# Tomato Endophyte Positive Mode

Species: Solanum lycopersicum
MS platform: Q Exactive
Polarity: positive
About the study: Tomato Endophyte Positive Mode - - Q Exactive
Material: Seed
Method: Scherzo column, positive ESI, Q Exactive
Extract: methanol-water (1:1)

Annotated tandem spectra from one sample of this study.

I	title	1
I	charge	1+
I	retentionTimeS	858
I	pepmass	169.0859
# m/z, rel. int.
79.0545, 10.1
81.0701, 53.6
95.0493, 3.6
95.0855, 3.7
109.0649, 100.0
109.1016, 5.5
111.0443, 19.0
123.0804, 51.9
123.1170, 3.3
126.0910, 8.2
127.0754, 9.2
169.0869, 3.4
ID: C9H13O3+; most likely C9H12O3 as [M+H]+. No structure assigned. Estimated probability 0.95.
Chance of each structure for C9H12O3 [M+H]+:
40% 3-methyl-2-(3-oxobutyl)-2H-furan-5-one, CC(=O)CCC1OC(=O)C=C1C
10% 3,5-dimethyl-5-(2-oxopropyl)furan-2-one, CC(=O)CC1(C)C=C(C)C(=O)O1
5% CC(=O)CCC1=C(C)COC1=O (in silico)
45% something else
Peak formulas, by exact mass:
m/z 169.0869 C9H13O3+ precursor
m/z 127.0754 C7H11O2+
m/z 123.0804 C8H11O+
m/z 111.0443 C6H7O2+
m/z 109.0649 C7H9O+
m/z 81.0701 C6H9+
m/z 79.0545 C6H7+

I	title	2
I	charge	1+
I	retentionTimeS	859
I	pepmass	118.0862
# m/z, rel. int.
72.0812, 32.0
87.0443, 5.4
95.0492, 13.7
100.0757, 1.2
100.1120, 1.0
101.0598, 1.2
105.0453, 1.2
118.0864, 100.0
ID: The ion is C5H12NO2+. Class: Carboxylic acids and derivatives. Estimated probability 1.00.
Peak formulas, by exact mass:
m/z 118.0864 C5H12NO2+ precursor
m/z 87.0443 C4H7O2+
m/z 72.0812 C4H10N+

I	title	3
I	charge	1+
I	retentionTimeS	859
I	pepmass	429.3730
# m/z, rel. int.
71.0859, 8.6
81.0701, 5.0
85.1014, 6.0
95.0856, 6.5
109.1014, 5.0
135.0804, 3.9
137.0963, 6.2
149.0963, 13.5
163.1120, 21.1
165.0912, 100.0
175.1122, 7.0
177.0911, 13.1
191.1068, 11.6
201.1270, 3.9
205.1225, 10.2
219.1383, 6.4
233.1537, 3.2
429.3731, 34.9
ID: The ion is C29H49O2+. Class: Prenol lipids. Estimated probability 0.96.
Peak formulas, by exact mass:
m/z 429.3731 C29H49O2+ precursor
m/z 219.1383 C14H19O2+
m/z 205.1225 C13H17O2+
m/z 191.1068 C12H15O2+
m/z 177.0911 C11H13O2+
m/z 175.1122 C12H15O+
m/z 165.0912 C10H13O2+
m/z 163.1120 C11H15O+
m/z 149.0963 C10H13O+
m/z 137.0963 C9H13O+
m/z 109.1014 C8H13+
m/z 95.0856 C7H11+
m/z 85.1014 C6H13+
m/z 81.0701 C6H9+
m/z 71.0859 C5H11+

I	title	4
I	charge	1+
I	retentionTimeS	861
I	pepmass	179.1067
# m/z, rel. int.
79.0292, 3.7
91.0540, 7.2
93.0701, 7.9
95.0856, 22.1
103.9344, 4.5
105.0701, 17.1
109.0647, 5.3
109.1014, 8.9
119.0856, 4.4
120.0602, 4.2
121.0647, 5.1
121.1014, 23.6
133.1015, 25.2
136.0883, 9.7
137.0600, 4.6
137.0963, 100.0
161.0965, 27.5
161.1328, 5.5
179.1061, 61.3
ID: The ion is C11H15O2+. Class: Organooxygen compounds. Estimated probability 1.00.
Peak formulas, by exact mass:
m/z 179.1061 C11H15O2+ precursor
m/z 161.0965 C11H13O+
m/z 137.0963 C9H13O+
m/z 137.0600 C8H9O2+
m/z 133.1015 C10H13+
m/z 121.1014 C9H13+
m/z 121.0647 C8H9O+
m/z 119.0856 C9H11+
m/z 109.1014 C8H13+
m/z 109.0647 C7H9O+
m/z 105.0701 C8H9+
m/z 95.0856 C7H11+
m/z 93.0701 C7H9+
m/z 91.0540 C7H7+

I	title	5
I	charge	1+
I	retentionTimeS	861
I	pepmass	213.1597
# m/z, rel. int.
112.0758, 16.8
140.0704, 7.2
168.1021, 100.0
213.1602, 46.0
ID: The ion is C11H21N2O2+. Estimated probability 1.00.
Peak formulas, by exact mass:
m/z 213.1602 C11H21N2O2+ precursor
m/z 168.1021 C9H14NO2+
m/z 140.0704 C7H10NO2+
m/z 112.0758 C6H10NO+

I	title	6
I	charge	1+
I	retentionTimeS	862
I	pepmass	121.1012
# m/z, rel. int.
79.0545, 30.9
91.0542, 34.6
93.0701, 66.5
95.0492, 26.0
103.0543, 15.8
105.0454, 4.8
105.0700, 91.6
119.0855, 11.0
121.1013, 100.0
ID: The ion is C9H13+. Possibly formed in the source. Estimated probability 1.00.
Peak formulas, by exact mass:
m/z 121.1013 C9H13+ precursor
m/z 105.0700 C8H9+
m/z 93.0701 C7H9+
m/z 91.0542 C7H7+
m/z 79.0545 C6H7+

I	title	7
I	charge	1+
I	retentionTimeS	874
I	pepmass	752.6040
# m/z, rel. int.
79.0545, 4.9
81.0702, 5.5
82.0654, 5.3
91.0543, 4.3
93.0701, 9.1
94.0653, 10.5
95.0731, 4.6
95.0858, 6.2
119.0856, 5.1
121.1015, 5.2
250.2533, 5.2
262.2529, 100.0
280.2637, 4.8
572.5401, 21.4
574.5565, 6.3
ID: Best ion formula, uncertain: C44H82NO8+. Class: Sphingolipids. Estimated probability 0.81.
Peak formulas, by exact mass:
m/z 574.5565 C38H72NO2+
m/z 572.5401 C38H70NO2+
m/z 280.2637 C18H34NO+
m/z 262.2529 C18H32N+
m/z 250.2533 C17H32N+
m/z 121.1015 C9H13+
m/z 119.0856 C9H11+
m/z 95.0858 C7H11+
m/z 94.0653 C6H8N+
m/z 93.0701 C7H9+
m/z 91.0543 C7H7+
m/z 82.0654 C5H8N+
m/z 81.0702 C6H9+
m/z 79.0545 C6H7+

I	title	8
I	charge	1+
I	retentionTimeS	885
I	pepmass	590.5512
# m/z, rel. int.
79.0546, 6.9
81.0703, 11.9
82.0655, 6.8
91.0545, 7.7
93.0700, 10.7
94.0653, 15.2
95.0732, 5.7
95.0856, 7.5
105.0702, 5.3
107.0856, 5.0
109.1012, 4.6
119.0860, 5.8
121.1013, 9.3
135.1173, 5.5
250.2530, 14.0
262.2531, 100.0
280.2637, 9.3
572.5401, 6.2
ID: C38H72NO3+; most likely C38H71NO3 as [M+H]+. No structure assigned. Class: Fatty Acyls. Estimated probability 0.97.
Peak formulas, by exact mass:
m/z 572.5401 C38H70NO2+
m/z 280.2637 C18H34NO+
m/z 262.2531 C18H32N+
m/z 250.2530 C17H32N+
m/z 135.1173 C10H15+
m/z 121.1013 C9H13+
m/z 119.0860 C9H11+
m/z 109.1012 C8H13+
m/z 107.0856 C8H11+
m/z 105.0702 C8H9+
m/z 95.0856 C7H11+
m/z 94.0653 C6H8N+
m/z 93.0700 C7H9+
m/z 91.0545 C7H7+
m/z 82.0655 C5H8N+
m/z 81.0703 C6H9+
m/z 79.0546 C6H7+

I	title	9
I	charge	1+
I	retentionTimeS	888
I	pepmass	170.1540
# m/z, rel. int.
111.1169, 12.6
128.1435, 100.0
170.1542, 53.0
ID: C10H20NO+; most likely C10H19NO as [M+H]+. No structure assigned. Estimated probability 0.93.
Peak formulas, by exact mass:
m/z 170.1542 C10H20NO+ precursor
m/z 128.1435 C8H18N+
m/z 111.1169 C8H15+

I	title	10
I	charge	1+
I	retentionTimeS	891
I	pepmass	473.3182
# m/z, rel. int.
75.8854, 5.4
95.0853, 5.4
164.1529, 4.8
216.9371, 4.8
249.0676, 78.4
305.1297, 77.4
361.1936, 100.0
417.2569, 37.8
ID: C29H46O3P+; most likely C29H45O3P as [M+H]+. No structure assigned. Class: Benzene and substituted derivatives. Estimated probability 0.91.
Chance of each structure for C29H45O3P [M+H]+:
25% CC(C)(C)c1ccc(OP(C)(=O)Oc2ccc(C(C)(C)C)cc2C(C)(C)C)c(C(C)(C)C)c1
14% bis(2,4-ditert-butylphenyl) methyl phosphite, COP(Oc1ccc(C(C)(C)C)cc1C(C)(C)C)Oc1ccc(C(C)(C)C)cc1C(C)(C)C
11% Cc1cc(C(C)(C)C)c(OP(O)Oc2ccc(C(C)(C)C)cc2C(C)(C)C)c(C(C)(C)C)c1
50% something else
Peak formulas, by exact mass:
m/z 417.2569 C25H38O3P+
m/z 361.1936 C21H30O3P+
m/z 305.1297 C17H22O3P+
m/z 249.0676 C13H14O3P+
m/z 95.0853 C7H11+

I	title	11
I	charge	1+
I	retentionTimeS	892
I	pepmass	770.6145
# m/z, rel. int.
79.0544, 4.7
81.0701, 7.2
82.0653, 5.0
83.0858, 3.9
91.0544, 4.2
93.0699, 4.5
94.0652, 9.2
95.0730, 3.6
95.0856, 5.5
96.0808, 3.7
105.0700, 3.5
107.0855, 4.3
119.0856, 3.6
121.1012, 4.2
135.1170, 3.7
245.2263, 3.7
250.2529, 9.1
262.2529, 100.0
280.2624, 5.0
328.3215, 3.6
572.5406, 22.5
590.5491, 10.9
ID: [M+H]+ of HexCer 38:2;O3, C44H83NO9. Estimated probability 0.93.
Peak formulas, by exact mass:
m/z 590.5491 C38H72NO3+
m/z 572.5406 C38H70NO2+
m/z 262.2529 C18H32N+
m/z 250.2529 C17H32N+
m/z 121.1012 C9H13+
m/z 107.0855 C8H11+
m/z 95.0856 C7H11+
m/z 94.0652 C6H8N+
m/z 93.0699 C7H9+
m/z 91.0544 C7H7+
m/z 82.0653 C5H8N+
m/z 81.0701 C6H9+
m/z 79.0544 C6H7+

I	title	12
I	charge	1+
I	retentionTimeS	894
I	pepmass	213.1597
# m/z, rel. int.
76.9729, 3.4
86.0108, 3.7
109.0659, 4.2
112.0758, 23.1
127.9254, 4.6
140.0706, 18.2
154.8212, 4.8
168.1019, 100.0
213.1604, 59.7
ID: C11H21N2O2+; most likely C11H20N2O2 as [M+H]+. No structure assigned. Estimated probability 0.97.
Peak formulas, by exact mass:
m/z 213.1604 C11H21N2O2+ precursor
m/z 168.1019 C9H14NO2+
m/z 140.0706 C7H10NO2+
m/z 112.0758 C6H10NO+
m/z 109.0659 C7H9O+
